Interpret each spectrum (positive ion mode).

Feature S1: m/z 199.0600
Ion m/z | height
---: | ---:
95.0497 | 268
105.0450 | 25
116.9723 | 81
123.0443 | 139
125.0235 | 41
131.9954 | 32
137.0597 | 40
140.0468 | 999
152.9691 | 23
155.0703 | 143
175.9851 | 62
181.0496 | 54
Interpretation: Syringic acid, C9H10O5, [M+H]+, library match (level 2). SMILES COc1cc(C(=O)O)cc(OC)c1O Stereochemistry is not determined. (Benzenoids / Benzene and substituted derivatives). Collision energy 27.5.
Peak formulas, by exact mass: 95.0497 C6H7O+; 123.0443 C7H7O2+ (loss of C2H4O3); 125.0235 C6H5O3+ (loss of C3H6O2); 140.0468 C7H8O3+•; 155.0703 C8H11O3+ (loss of CO2); 181.0496 C9H9O4+ (loss of H2O)

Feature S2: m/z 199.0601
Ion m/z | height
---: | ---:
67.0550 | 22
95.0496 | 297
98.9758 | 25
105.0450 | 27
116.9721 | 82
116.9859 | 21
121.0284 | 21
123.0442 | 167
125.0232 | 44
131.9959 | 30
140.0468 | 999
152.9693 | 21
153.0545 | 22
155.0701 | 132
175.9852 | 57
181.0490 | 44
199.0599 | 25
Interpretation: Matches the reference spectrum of Syringic acid. Formula C9H10O5, ion [M+H]+, structure COc1cc(C(=O)O)cc(OC)c1O. Collision energy 27.5.
Peak formulas, by exact mass: 95.0496 C6H7O+; 121.0284 C7H5O2+ (loss of C2H6O3); 123.0442 C7H7O2+ (loss of C2H4O3); 125.0232 C6H5O3+ (loss of C3H6O2); 140.0468 C7H8O3+•; 155.0701 C8H11O3+ (loss of CO2); 181.0490 C9H9O4+ (loss of H2O); 199.0599 C9H11O5+ precursor

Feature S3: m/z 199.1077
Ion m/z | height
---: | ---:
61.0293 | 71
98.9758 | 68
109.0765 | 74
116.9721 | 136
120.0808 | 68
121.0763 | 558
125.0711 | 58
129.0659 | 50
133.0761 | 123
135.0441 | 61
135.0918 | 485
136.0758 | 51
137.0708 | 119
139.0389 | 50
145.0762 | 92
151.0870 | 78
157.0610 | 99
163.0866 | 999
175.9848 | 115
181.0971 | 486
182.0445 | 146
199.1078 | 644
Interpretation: C9H15N2O3+; most likely C9H14N2O3 as [M+H]+. No structure assigned. Class: Diazines. (p = 0.95). Collision energy 27.5.
Peak formulas, by exact mass: 61.0293 C2H5O2+; 109.0765 C6H9N2+ (loss of C3H6O3); 120.0808 C8H10N+ (loss of CH5NO3); 121.0763 C7H9N2+ (loss of C2H6O3); 125.0711 C6H9N2O+ (loss of C3H6O2); 129.0659 C5H9N2O2+ (loss of C4H6O); 133.0761 C8H9N2+ (loss of CH6O3); 135.0441 C8H7O2+ (loss of CH8N2O); 135.0918 C8H11N2+ (loss of CH2O2 + H2O); 136.0758 C8H10NO+ (loss of CH5NO2); 137.0708 C7H9N2O+ (loss of C2H6O2); 139.0389 C7H7O3+ (loss of C2H8N2); 145.0762 C9H9N2+ (loss of 3 H2O); 151.0870 C8H11N2O+ (loss of CH4O2); 157.0610 C6H9N2O3+ (loss of C3H6); 163.0866 C9H11N2O+ (loss of 2 H2O); 181.0971 C9H13N2O2+ (loss of H2O); 199.1078 C9H15N2O3+ precursor
Candidates for C9H14N2O3 [M+H]+, with the chance of each: 2-Methyl-3-(2',3',4'-trihydroxybutyl)pyrazine, Cc1nccnc1CC(O)C(O)CO (26%); 4-(6-methylpyrazin-2-yl)butane-1,2,3-triol, Cc1cncc(CC(O)C(O)CO)n1 (22%); not listed (52%)

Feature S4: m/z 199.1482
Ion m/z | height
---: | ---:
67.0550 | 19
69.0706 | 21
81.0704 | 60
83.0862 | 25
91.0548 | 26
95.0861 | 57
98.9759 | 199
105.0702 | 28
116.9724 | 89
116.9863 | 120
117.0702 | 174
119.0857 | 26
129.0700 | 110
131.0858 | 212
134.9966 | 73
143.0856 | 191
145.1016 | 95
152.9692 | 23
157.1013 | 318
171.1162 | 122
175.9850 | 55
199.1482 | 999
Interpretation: Ion formula C15H19+; adduct and structure open. (p = 0.99). Collision energy 27.5.
Peak formulas, by exact mass: 67.0550 C5H7+; 69.0706 C5H9+; 81.0704 C6H9+; 83.0862 C6H11+; 91.0548 C7H7+; 95.0861 C7H11+; 105.0702 C8H9+ (loss of C7H10); 117.0702 C9H9+ (loss of C6H10); 119.0857 C9H11+ (loss of C6H8); 129.0700 C10H9+ (loss of C5H10); 131.0858 C10H11+ (loss of C5H8); 143.0856 C11H11+ (loss of C4H8); 145.1016 C11H13+ (loss of C4H6); 157.1013 C12H13+ (loss of C3H6); 171.1162 C13H15+ (loss of C2H4); 199.1482 C15H19+ precursor

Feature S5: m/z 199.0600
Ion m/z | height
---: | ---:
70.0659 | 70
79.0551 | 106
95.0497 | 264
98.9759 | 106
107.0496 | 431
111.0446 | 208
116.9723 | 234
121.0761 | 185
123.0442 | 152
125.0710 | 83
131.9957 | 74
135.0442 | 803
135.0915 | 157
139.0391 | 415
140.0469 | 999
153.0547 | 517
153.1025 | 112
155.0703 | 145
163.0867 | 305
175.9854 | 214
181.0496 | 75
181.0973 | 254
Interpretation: Ion formula C9H11O5+; adduct and structure open. (p = 1.00). Collision energy 27.5.
Peak formulas, by exact mass: 79.0551 C6H7+; 95.0497 C6H7O+; 107.0496 C7H7O+ (loss of C2H4O4); 111.0446 C6H7O2+ (loss of C3H4O3); 123.0442 C7H7O2+ (loss of C2H4O3); 135.0442 C8H7O2+ (loss of CH2O2 + H2O); 139.0391 C7H7O3+ (loss of C2H4O2); 140.0469 C7H8O3+•; 153.0547 C8H9O3+ (loss of CH2O2); 155.0703 C8H11O3+ (loss of CO2); 181.0496 C9H9O4+ (loss of H2O)

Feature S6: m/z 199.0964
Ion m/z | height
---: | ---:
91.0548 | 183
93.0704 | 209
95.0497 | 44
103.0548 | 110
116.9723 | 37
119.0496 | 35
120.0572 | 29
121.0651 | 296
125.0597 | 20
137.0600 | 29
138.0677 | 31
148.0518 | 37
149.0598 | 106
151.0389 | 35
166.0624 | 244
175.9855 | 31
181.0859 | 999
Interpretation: C10H15O4+; most likely C10H14O4 as [M+H]+. No structure assigned. (p = 0.98). Collision energy 27.5.
Peak formulas, by exact mass: 91.0548 C7H7+; 93.0704 C7H9+; 95.0497 C6H7O+; 103.0548 C8H7+ (loss of C2H8O4); 121.0651 C8H9O+ (loss of C2H6O3); 149.0598 C9H9O2+ (loss of CH6O2); 166.0624 C9H10O3+•; 181.0859 C10H13O3+ (loss of H2O)

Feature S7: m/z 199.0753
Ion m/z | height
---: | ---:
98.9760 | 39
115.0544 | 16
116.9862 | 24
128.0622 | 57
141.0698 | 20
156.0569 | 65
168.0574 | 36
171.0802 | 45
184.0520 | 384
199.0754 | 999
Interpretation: Ion formula C13H11O2+; adduct and structure open. (p = 1.00). Collision energy 27.5.
Peak formulas, by exact mass: 115.0544 C9H7+ (loss of C4H4O2); 128.0622 C10H8+•; 141.0698 C11H9+ (loss of C2H2O2); 156.0569 C11H8O+•; 171.0802 C12H11O+ (loss of CO); 184.0520 C12H8O2+•; 199.0754 C13H11O2+ precursor

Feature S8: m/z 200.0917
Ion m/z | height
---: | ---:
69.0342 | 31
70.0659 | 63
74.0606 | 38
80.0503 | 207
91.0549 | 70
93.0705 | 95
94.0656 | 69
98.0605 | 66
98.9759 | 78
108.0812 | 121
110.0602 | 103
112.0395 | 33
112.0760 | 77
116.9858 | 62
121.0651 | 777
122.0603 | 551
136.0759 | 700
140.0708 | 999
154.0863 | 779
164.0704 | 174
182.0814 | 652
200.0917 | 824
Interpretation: Ion formula C9H14NO4+; adduct and structure open. (p = 1.00). Collision energy 27.5.
Peak formulas, by exact mass: 70.0659 C4H8N+; 80.0503 C5H6N+; 91.0549 C7H7+; 93.0705 C7H9+; 94.0656 C6H8N+; 98.0605 C5H8NO+; 108.0812 C7H10N+ (loss of C2H4O4); 110.0602 C6H8NO+ (loss of C3H6O3); 112.0760 C6H10NO+ (loss of C3H4O3); 121.0651 C8H9O+ (loss of CH5NO3); 122.0603 C7H8NO+ (loss of C2H6O3); 136.0759 C8H10NO+ (loss of CH2O2 + H2O); 140.0708 C7H10NO2+ (loss of C2H4O2); 154.0863 C8H12NO2+ (loss of CH2O2); 164.0704 C9H10NO2+ (loss of 2 H2O); 182.0814 C9H12NO3+ (loss of H2O); 200.0917 C9H14NO4+ precursor

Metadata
Study organism: Coptis chinensis
Mass spectrometer: Q Exactive
Data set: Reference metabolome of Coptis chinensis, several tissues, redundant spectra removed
